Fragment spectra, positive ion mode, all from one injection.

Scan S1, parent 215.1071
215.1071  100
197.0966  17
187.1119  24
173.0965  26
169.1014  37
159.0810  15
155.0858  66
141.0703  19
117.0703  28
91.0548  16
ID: Ion formula C14H15O2+; adduct and structure open. Confidence 1.00. Elutes at 5.4 min.
Fragment ions: 91.0548: C7H7+; 117.0703: C9H9+ (C5H6O2 lost); 141.0703: C11H9+ (C3H6O2 lost); 155.0858: C12H11+ (C2H4O2 lost); 159.0810: C11H11O+ (C3H4O lost); 169.1014: C13H13+ (CH2O2 lost); 173.0965: C12H13O+ (C2H2O lost); 187.1119: C13H15O+ (CO lost); 197.0966: C14H13O+ (H2O lost); 215.1071: C14H15O2+ (precursor)

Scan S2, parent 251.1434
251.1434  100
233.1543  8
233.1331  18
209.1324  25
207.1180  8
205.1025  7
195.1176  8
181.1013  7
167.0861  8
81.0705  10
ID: Ion formula C18H19O+; adduct and structure open. Confidence 0.98. Elutes at 5.4 min.
Fragment ions: 81.0705: C6H9+; 167.0861: C13H11+ (C5H8O lost); 181.1013: C14H13+ (C4H6O lost); 195.1176: C15H15+ (C3H4O lost); 205.1025: C16H13+ (C2H6O lost); 207.1180: C16H15+ (C2H4O lost); 209.1324: C16H17+ (C2H2O lost); 233.1331: C18H17+ (H2O lost); 251.1434: C18H19O+ (precursor)

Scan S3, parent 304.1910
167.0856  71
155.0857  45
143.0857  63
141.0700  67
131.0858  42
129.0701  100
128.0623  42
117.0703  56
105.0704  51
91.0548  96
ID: Likely formula C18H22O3 ([M+NH4]+, ion C18H26NO3+). Confidence 0.97. Elutes at 5.5 min.
Fragment ions: 91.0548: C7H7+; 105.0704: C8H9+; 117.0703: C9H9+; 128.0623: C10H8+•; 129.0701: C10H9+; 131.0858: C10H11+; 141.0700: C11H9+; 143.0857: C11H11+; 155.0857: C12H11+; 167.0856: C13H11+

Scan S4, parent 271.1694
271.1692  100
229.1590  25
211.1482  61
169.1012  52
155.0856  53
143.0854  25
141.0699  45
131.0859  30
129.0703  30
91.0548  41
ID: Ion formula C18H23O2+; adduct and structure open. Confidence 1.00. Elutes at 5.7 min.
Fragment ions: 91.0548: C7H7+; 129.0703: C10H9+; 131.0859: C10H11+; 141.0699: C11H9+; 143.0854: C11H11+; 155.0856: C12H11+; 169.1012: C13H13+; 211.1482: C16H19+ (C2H4O2 lost); 229.1590: C16H21O+ (C2H2O lost); 271.1692: C18H23O2+ (precursor)

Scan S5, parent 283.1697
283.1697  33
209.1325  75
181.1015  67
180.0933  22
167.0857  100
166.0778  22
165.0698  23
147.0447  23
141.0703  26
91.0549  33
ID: Ion formula C19H23O2+; adduct and structure open. Confidence 1.00. Elutes at 5.8 min.
Fragment ions: 91.0549: C7H7+; 141.0703: C11H9+; 147.0447: C9H7O2+; 165.0698: C13H9+; 166.0778: C13H10+•; 167.0857: C13H11+; 180.0933: C14H12+•; 181.1015: C14H13+; 209.1325: C16H17+ (C3H6O2 lost); 283.1697: C19H23O2+ (precursor)

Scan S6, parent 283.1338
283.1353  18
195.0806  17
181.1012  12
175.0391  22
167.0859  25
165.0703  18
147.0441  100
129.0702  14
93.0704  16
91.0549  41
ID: Ion formula C18H19O3+; adduct and structure open. Confidence 0.98. Elutes at 5.8 min.
Fragment ions: 91.0549: C7H7+; 93.0704: C7H9+; 129.0702: C10H9+; 147.0441: C9H7O2+; 165.0703: C13H9+; 167.0859: C13H11+; 175.0391: C10H7O3+; 181.1012: C14H13+; 195.0806: C14H11O+ (C4H8O2 lost); 283.1353: C18H19O3+ (precursor)

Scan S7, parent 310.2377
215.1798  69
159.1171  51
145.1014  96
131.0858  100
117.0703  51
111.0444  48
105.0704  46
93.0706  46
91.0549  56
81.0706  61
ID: Likely formula C18H28O3 ([M+NH4]+, ion C18H32NO3+). Confidence 0.73. Elutes at 6.0 min.
Fragment ions: 81.0706: C6H9+; 91.0549: C7H7+; 93.0706: C7H9+; 105.0704: C8H9+; 111.0444: C6H7O2+; 117.0703: C9H9+; 131.0858: C10H11+; 145.1014: C11H13+; 159.1171: C12H15+; 215.1798: C16H23+ (C2H9NO3 lost)

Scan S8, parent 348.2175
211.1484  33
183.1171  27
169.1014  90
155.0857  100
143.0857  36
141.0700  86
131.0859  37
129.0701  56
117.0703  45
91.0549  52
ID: Likely formula C20H26O4 ([M+NH4]+, ion C20H30NO4+). Confidence 0.99. Elutes at 6.0 min.
Fragment ions: 91.0549: C7H7+; 117.0703: C9H9+; 129.0701: C10H9+; 131.0859: C10H11+; 141.0700: C11H9+; 143.0857: C11H11+; 155.0857: C12H11+; 169.1014: C13H13+; 183.1171: C14H15+; 211.1484: C16H19+

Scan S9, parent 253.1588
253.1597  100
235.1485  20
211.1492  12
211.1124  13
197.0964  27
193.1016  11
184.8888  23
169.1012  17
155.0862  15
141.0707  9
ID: Ion formula C18H21O+; adduct and structure open. Confidence 0.99. Elutes at 6.1 min.
Fragment ions: 141.0707: C11H9+; 155.0862: C12H11+ (C6H10O lost); 169.1012: C13H13+ (C5H8O lost); 193.1016: C15H13+ (C3H8O lost); 197.0964: C14H13O+ (C4H8 lost); 211.1124: C15H15O+ (C3H6 lost); 211.1492: C16H19+ (C2H2O lost); 235.1485: C18H19+ (H2O lost); 253.1597: C18H21O+ (precursor)

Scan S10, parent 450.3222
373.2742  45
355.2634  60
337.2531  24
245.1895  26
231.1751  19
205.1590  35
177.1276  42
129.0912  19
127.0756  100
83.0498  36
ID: Likely formula C26H40O5 ([M+NH4]+, ion C26H44NO5+). Confidence 0.91. Elutes at 6.1 min.
Fragment ions: 83.0498: C5H7O+; 127.0756: C7H11O2+; 129.0912: C7H13O2+; 177.1276: C12H17O+; 205.1590: C14H21O+; 231.1751: C16H23O+; 337.2531: C24H33O+; 355.2634: C24H35O2+ (C2H9NO3 lost); 373.2742: C24H37O3+ (C2H7NO2 lost)

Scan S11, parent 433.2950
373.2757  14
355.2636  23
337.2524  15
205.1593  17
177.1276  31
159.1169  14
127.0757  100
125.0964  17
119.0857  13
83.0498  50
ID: Ion formula C26H41O5+; adduct and structure open. Confidence 0.97. Elutes at 6.2 min.
Fragment ions: 83.0498: C5H7O+; 119.0857: C9H11+; 125.0964: C8H13O+; 127.0757: C7H11O2+; 159.1169: C12H15+; 177.1276: C12H17O+; 205.1593: C14H21O+; 337.2524: C24H33O+ (C2H8O4 lost); 355.2636: C24H35O2+ (C2H6O3 lost); 373.2757: C24H37O3+ (C2H4O2 lost)

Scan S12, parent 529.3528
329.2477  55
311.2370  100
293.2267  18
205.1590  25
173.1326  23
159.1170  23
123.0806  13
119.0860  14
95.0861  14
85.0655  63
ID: Ion formula C32H49O6+; adduct and structure open. Confidence 0.98. Elutes at 6.4 min.
Fragment ions: 85.0655: C5H9O+; 95.0861: C7H11+; 119.0860: C9H11+; 123.0806: C8H11O+; 159.1170: C12H15+; 173.1326: C13H17+; 205.1590: C14H21O+; 293.2267: C22H29+; 311.2370: C22H31O+; 329.2477: C22H33O2+

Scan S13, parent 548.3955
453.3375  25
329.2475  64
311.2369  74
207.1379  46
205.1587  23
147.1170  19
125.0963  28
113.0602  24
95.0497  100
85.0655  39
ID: Likely formula C32H50O6 ([M+NH4]+, ion C32H54NO6+). Confidence 0.98. Elutes at 6.4 min.
Fragment ions: 85.0655: C5H9O+; 95.0497: C6H7O+; 113.0602: C6H9O2+; 125.0963: C8H13O+; 147.1170: C11H15+; 205.1587: C14H21O+; 207.1379: C13H19O2+; 311.2369: C22H31O+; 329.2475: C22H33O2+; 453.3375: C30H45O3+ (C2H9NO3 lost)

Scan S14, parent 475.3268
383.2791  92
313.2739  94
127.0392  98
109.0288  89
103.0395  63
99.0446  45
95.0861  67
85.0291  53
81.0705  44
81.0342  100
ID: Ion formula C25H47O8+; adduct and structure open. This ion alone may not settle the call. Confidence 0.96. Elutes at 6.5 min.
Fragment ions: 81.0342: C5H5O+; 81.0705: C6H9+; 85.0291: C4H5O2+; 95.0861: C7H11+; 99.0446: C5H7O2+; 103.0395: C4H7O3+; 109.0288: C6H5O2+; 127.0392: C6H7O3+; 313.2739: C19H37O3+; 383.2791: C22H39O5+ (C3H8O3 lost)

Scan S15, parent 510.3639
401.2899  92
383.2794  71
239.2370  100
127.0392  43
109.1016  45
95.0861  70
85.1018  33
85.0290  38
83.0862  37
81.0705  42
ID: Likely formula C25H48O9 ([M+NH4]+, ion C25H52NO9+). Confidence 0.92. Elutes at 6.6 min.
Fragment ions: 81.0705: C6H9+; 83.0862: C6H11+; 85.0290: C4H5O2+; 85.1018: C6H13+; 95.0861: C7H11+; 109.1016: C8H13+; 127.0392: C6H7O3+; 239.2370: C16H31O+; 383.2794: C22H39O5+; 401.2899: C22H41O6+
Possible structures for C25H48O9 [M+NH4]+ (probability): CCCCCCCCCCCCCCCC(=O)OCC1OC(OCC(O)CO)C(O)C(O)C1O (14%); CCCCCCCCCCCCCCCC(=O)OCC1OC(OC(CO)CO)C(O)C(O)C1O (in silico) (3%); none of these (83%)

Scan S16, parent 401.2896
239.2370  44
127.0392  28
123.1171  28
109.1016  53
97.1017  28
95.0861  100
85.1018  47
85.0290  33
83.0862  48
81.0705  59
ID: Ion formula C22H41O6+; adduct and structure open. Confidence 1.00. Co-elutes with S15, which gives this ion as a fragment: possibly formed in the source. Elutes at 6.6 min.
Fragment ions: 81.0705: C6H9+; 83.0862: C6H11+; 85.0290: C4H5O2+; 85.1018: C6H13+; 95.0861: C7H11+; 97.1017: C7H13+; 109.1016: C8H13+; 123.1171: C9H15+; 127.0392: C6H7O3+; 239.2370: C16H31O+

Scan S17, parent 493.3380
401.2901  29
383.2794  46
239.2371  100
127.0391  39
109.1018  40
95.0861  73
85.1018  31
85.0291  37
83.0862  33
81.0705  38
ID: Likely formula C25H48O9 ([M+H]+, ion C25H49O9+). Confidence 0.97. Elutes at 6.6 min.
Fragment ions: 81.0705: C6H9+; 83.0862: C6H11+; 85.0291: C4H5O2+; 85.1018: C6H13+; 95.0861: C7H11+; 109.1018: C8H13+; 127.0391: C6H7O3+; 239.2371: C16H31O+; 383.2794: C22H39O5+; 401.2901: C22H41O6+ (C3H8O3 lost)

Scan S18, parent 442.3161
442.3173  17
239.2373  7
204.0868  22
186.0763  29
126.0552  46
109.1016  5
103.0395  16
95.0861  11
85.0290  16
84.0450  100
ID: Ion formula C24H44NO6+; adduct and structure open. Confidence 1.00. Elutes at 6.6 min.
Fragment ions: 84.0450: C4H6NO+; 85.0290: C4H5O2+; 95.0861: C7H11+; 103.0395: C4H7O3+; 109.1016: C8H13+; 126.0552: C6H8NO2+; 186.0763: C8H12NO4+; 204.0868: C8H14NO5+; 239.2373: C16H31O+; 442.3173: C24H44NO6+ (precursor)
Possible structures (probability): CCCCCCCCCCCCCCCC(=O)N(C(C)=O)C1C(O)OC(CO)C(O)C1O as [M+H-H2O]+ (in silico) (10%); CCCCCCCCCCCCCCCC(=O)OCC(O)COC(=O)C1CCC(=O)N1 as [M+H]+ (3%); none of these (87%)

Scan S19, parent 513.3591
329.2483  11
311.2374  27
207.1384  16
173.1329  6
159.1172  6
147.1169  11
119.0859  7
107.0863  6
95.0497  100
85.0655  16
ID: Ion formula C32H49O5+; adduct and structure open. Confidence 0.99. Elutes at 6.8 min.
Fragment ions: 85.0655: C5H9O+; 95.0497: C6H7O+; 107.0863: C8H11+; 119.0859: C9H11+; 147.1169: C11H15+; 159.1172: C12H15+; 173.1329: C13H17+; 207.1384: C13H19O2+; 311.2374: C22H31O+; 329.2483: C22H33O2+

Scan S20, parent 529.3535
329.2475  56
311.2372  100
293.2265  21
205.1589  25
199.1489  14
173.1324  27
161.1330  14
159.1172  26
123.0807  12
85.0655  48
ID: Ion formula C32H49O6+; adduct and structure open. Confidence 0.98. Elutes at 7.2 min.
Fragment ions: 85.0655: C5H9O+; 123.0807: C8H11O+; 159.1172: C12H15+; 161.1330: C12H17+; 173.1324: C13H17+; 199.1489: C15H19+; 205.1589: C14H21O+; 293.2265: C22H29+; 311.2372: C22H31O+; 329.2475: C22H33O2+

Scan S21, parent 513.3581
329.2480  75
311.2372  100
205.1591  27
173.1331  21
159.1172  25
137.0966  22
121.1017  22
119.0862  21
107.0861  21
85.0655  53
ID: Ion formula C32H49O5+; adduct and structure open. Confidence 1.00. Elutes at 7.9 min.
Fragment ions: 85.0655: C5H9O+; 107.0861: C8H11+; 119.0862: C9H11+; 121.1017: C9H13+; 137.0966: C9H13O+; 159.1172: C12H15+; 173.1331: C13H17+; 205.1591: C14H21O+; 311.2372: C22H31O+; 329.2480: C22H33O2+

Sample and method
Organism: Stachytarpheta cayennensis
Mass spectrometer: Q Exactive
Sample: method: C18 reverse phase, positive mode, Q Exactive; extract: methanol-water (4:1); latitude and longitude as deposited: 21.64 N, 158.07 W; material: plant
Study: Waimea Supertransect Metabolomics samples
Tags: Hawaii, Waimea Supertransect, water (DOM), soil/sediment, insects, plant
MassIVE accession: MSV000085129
